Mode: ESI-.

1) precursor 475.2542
(57.035,27%) [C3H5O-]; (59.014,100%) [C2H3O2-]
(62.988,20%); (97.066,24%) [C6H9O-]
(113.061,24%) [C6H9O2-]; (416.956,21%)
Result: The ion is C23H39O10-. Observed at 11.4 min. Energy setting: 30.

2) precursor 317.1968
(53.899,15%); (56.897,15%)
(57.035,34%) [C3H5O-]; (59.014,100%) [C2H3O2-]
(87.009,37%) [C3H3O3-]; (99.045,73%) [C5H7O2-]
(113.061,20%) [C6H9O2-]; (136.151,13%)
(257.107,21%); (257.142,31%)
(317.199,44%) [C16H29O6- (precursor)]
Result: The ion is C16H29O6-. Observed at 11.4 min. Energy setting: 30.

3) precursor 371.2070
(52.939,26%); (59.014,100%) [C2H3O2-]
(85.030,25%) [C4H5O2-]; (143.071,37%) [C7H11O3-]
(197.802,26%); (353.269,29%)
(371.207,49%) [C19H31O7- (precursor)]
Result: The ion is C19H31O7-. Observed at 11.4 min. Energy setting: 30.

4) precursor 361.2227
(57.034,33%) [C3H5O-]; (59.014,100%) [C2H3O2-]
(87.009,27%) [C3H3O3-]; (92.075,25%)
(209.779,22%); (338.194,21%)
Result: The ion is C18H33O7-. Observed at 11.4 min. Energy setting: 30.

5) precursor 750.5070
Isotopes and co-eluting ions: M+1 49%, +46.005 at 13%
(140.012,14%) [C2H7NO4P-]; (243.212,12%) [C18H27-]
(257.227,19%) [C19H29-]; (269.249,79%) [C17H33O2-]
(283.266,34%); (287.202,46%) [C19H27O2-]
(301.217,100%) [C20H29O2-]; (382.209,10%)
(466.298,13%); (535.751,9%)
(750.510,16%) [C42H73NO8P- (precursor)]
Result: Level 3: PE 37:5 | C42H74NO8P | [M-H]-. Observed at 11.4 min. Energy setting: 30.

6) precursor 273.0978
(57.035,29%) [C3H5O-]; (59.014,100%) [C2H3O2-]
(87.009,50%) [C3H3O3-]; (87.885,15%)
(179.208,16%); (213.077,61%) [C10H13O5- loss of C2H4O2]
(239.880,17%); (246.876,16%)
(273.099,67%) [C12H17O7- (precursor)]
Result: The ion is C12H17O7-. Observed at 11.4 min. Energy setting: 30.

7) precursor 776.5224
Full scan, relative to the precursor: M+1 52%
(140.012,12%) [C2H7NO4P-]; (248.988,7%)
(257.228,20%) [C19H29-]; (295.264,83%) [C19H35O2-]
(301.217,100%) [C20H29O2-]; (302.226,7%)
(492.310,11%) [C24H47NO7P-]; (647.194,6%)
(776.526,14%) [C44H75NO8P- (precursor)]
Result: phosphatidylethanolamine; PE 19:1_20:5; C44H76NO8P; [M-H]-. Observed at 11.5 min. Energy setting: 30.

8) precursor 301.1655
(57.035,22%) [C3H5O-]; (59.014,100%) [C2H3O2-]
(72.076,18%); (87.009,44%) [C3H3O3-]
(87.045,33%) [C4H7O2-]; (113.061,29%) [C6H9O2-]
(128.927,22%); (256.756,19%)
(282.177,20%); (301.166,36%) [C15H25O6- (precursor)]
Result: The ion is C15H25O6-. Observed at 11.5 min. Energy setting: 30.

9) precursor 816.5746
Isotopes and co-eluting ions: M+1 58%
(139.089,2%); (168.044,3%)
(239.201,3%); (255.234,3%)
(265.218,6%) [C17H29O2-]; (267.233,100%) [C17H31O2-]
(268.236,3%); (269.249,3%)
(279.232,14%); (281.252,4%)
(295.268,4%); (474.300,3%)
(492.312,3%); (635.292,2%)
(742.541,22%) [C41H77NO8P- loss of C3H6O2]; (743.548,3%)
Result: PC 17:1_17:1, C42H80NO8P, [M+CH3COO]-; phosphatidylcholine by its class-specific fragments. Observed at 11.5 min. Energy setting: 30.

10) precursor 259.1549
(53.074,12%); (57.034,15%) [C3H5O-]
(59.014,53%) [C2H3O2-]; (73.030,20%) [C3H5O2-]
(87.009,100%) [C3H3O3-]; (99.045,24%) [C5H7O2-]
(111.082,14%) [C7H11O-]; (113.061,13%) [C6H9O2-]
(125.060,15%); (156.938,13%)
(259.156,52%) [C13H23O5- (precursor)]
Result: The ion is C13H23O5-. Observed at 11.5 min. Energy setting: 30.

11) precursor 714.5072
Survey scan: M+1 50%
(140.012,4%) [C2H7NO4P-]; (196.038,4%)
(253.217,100%) [C16H29O2-]; (254.222,4%)
(281.249,62%) [C18H33O2-]; (282.254,3%)
(478.295,4%); (714.507,10%) [C39H73NO8P- (precursor)]
Result: Level 3: PE 16:1_18:1 | C39H74NO8P | [M-H]-. Observed at 11.5 min. Energy setting: 30.

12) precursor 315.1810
(59.014,100%) [C2H3O2-]; (87.008,21%) [C3H3O3-]
(285.915,10%); (315.183,16%) [C16H27O6- (precursor)]
Result: The ion is C16H27O6-. Observed at 11.5 min. Energy setting: 30.

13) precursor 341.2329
(59.014,69%) [C2H3O2-]; (87.009,34%) [C3H3O3-]
(113.061,30%) [C6H9O2-]; (341.234,100%) [C19H33O5- (precursor)]
Result: The ion is C19H33O5-. Observed at 11.5 min. Energy setting: 30.

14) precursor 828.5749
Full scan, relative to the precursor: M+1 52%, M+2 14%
(91.923,10%); (177.167,11%)
(267.234,15%) [C17H31O2-]; (279.233,100%) [C18H31O2-]
(281.250,26%); (540.434,11%)
(638.200,12%); (768.572,10%)
Result: The ion is C45H83NO10P-. Likely class: Glycerophospholipids. Observed at 11.5 min. Energy setting: 30.

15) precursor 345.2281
(59.014,100%) [C2H3O2-]; (67.969,11%)
(82.021,11%); (87.009,22%) [C3H3O3-]
Result: The ion is C18H33O6-. Observed at 11.5 min. Energy setting: 30.

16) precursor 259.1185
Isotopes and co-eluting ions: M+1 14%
(57.035,14%) [C3H5O-]; (59.014,50%) [C2H3O2-]
(73.029,12%) [C3H5O2-]; (85.029,3%)
(87.009,85%) [C3H3O3-]; (87.045,4%) [C4H7O2-]
(95.050,6%) [C6H7O-]; (97.066,8%) [C6H9O-]
(99.045,20%) [C5H7O2-]; (101.024,4%) [C4H5O3-]
(111.081,14%) [C7H11O-]; (113.061,11%) [C6H9O2-]
(121.030,4%) [C7H5O2-]; (127.040,6%) [C6H7O3-]
(127.076,5%) [C7H11O2-]; (143.071,15%) [C7H11O3-]
(145.051,5%) [C6H9O4-]; (153.092,7%) [C9H13O2-]
(199.098,5%) [C10H15O4- loss of C2H4O2]; (215.092,4%) [C10H15O5- loss of C2H4O]
(241.108,3%); (259.118,100%) [C12H19O6- (precursor)]
Result: The ion is C12H19O6-. Observed at 11.5 min. Energy setting: 30.

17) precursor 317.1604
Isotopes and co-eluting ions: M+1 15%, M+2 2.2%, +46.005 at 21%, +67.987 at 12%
(57.034,24%) [C3H5O-]; (59.014,100%) [C2H3O2-]
(87.009,40%) [C3H3O3-]; (99.045,53%) [C5H7O2-]
(167.053,14%); (174.822,12%)
(180.927,14%); (235.974,17%)
(257.140,19%) [C13H21O5- loss of C2H4O2]; (317.161,34%) [C15H25O7- (precursor)]
Result: The ion is C15H25O7-. Observed at 11.5 min. Energy setting: 30.

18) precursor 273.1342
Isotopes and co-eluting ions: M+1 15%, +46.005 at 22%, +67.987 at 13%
(57.035,20%) [C3H5O-]; (59.014,100%) [C2H3O2-]
(72.920,15%); (73.030,27%) [C3H5O2-]
(87.009,48%) [C3H3O3-]; (97.066,30%) [C6H9O-]
(99.045,22%) [C5H7O2-]; (113.061,25%) [C6H9O2-]
(171.066,16%) [C8H11O4-]; (213.076,89%) [C10H13O5- loss of C3H8O]
(273.135,88%) [C13H21O6- (precursor)]
Result: The ion is C13H21O6-. Observed at 11.5 min. Energy setting: 30.

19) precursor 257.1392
(57.035,49%) [C3H5O-]; (59.013,24%) [C2H3O2-]
(87.009,52%) [C3H3O3-]; (95.935,27%)
(99.046,23%) [C5H7O2-]; (113.061,24%) [C6H9O2-]
(153.092,48%) [C9H13O2-]; (257.141,100%) [C13H21O5- (precursor)]
Result: The ion is C13H21O5-. Observed at 11.5 min. Energy setting: 30.

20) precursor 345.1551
(50.029,16%); (57.035,19%) [C3H5O-]
(59.014,100%) [C2H3O2-]; (87.009,27%) [C3H3O3-]
(113.061,27%) [C6H9O2-]; (231.258,14%)
(345.155,32%) [C16H25O8- (precursor)]
Result: The ion is C16H25O8-. Observed at 11.5 min. Energy setting: 30.

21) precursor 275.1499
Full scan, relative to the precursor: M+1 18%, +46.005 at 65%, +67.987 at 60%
(59.014,100%) [C2H3O2-]; (63.002,23%)
(87.874,21%); (99.045,40%) [C5H7O2-]
(181.234,22%); (275.151,93%) [C13H23O6- (precursor)]
Result: The ion is C13H23O6-. Observed at 11.5 min. Energy setting: 30.

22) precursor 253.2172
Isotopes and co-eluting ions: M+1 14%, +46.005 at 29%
(100.019,10%); (112.046,9%)
(171.105,13%); (209.156,47%) [C13H21O2- loss of C3H8]
(253.217,100%) [C16H29O2- (precursor)]
Result: The ion is C16H29O2-. Possibly formed in the source. Observed at 11.5 min. Energy setting: 30.

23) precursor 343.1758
(57.035,20%) [C3H5O-]; (59.014,100%) [C2H3O2-]
(87.009,39%) [C3H3O3-]; (111.878,23%)
(113.060,23%) [C6H9O2-]; (135.119,22%) [C10H15-]
(257.119,22%) [C16H17O3- loss of CH10O4]; (283.263,20%)
Result: The ion is C17H27O7-. Observed at 11.5 min. Energy setting: 30.

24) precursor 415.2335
(57.035,17%) [C3H5O-]; (59.014,100%) [C2H3O2-]
(87.009,33%) [C3H3O3-]; (143.072,18%) [C7H11O3-]
(214.809,15%)
Result: The ion is C21H35O8-. Observed at 11.5 min. Energy setting: 30.

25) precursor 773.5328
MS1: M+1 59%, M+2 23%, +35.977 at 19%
(152.997,17%) [C3H6O5P-]; (267.232,38%) [C17H31O2-]
(279.233,100%) [C18H31O2-]; (280.238,7%)
(281.249,16%) [C18H33O2-]; (283.265,34%)
(295.265,19%); (773.534,49%) [C42H78O10P- (precursor)]
Result: Lipid: PG 36:2 (C42H79O10P, [M-H]-). Observed at 11.5 min. Energy setting: 30.

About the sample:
Species: Caenorhabditis elegans
MS platform: Thermo Orbitrap ID-X Tribrid
Sample metadata: genotype: osm-8(dr170) mutant; medium: NGM plates with OP50, 51 mM NaCl; material: whole worms (day 1 adults); time: day 1 adult; method: negative mode lipidomics, C18; chromatography: Reversed phase; Thermo Accucore Vanquish C18+ UHPLC (100 x 2.1mm, 1.5um)
Study: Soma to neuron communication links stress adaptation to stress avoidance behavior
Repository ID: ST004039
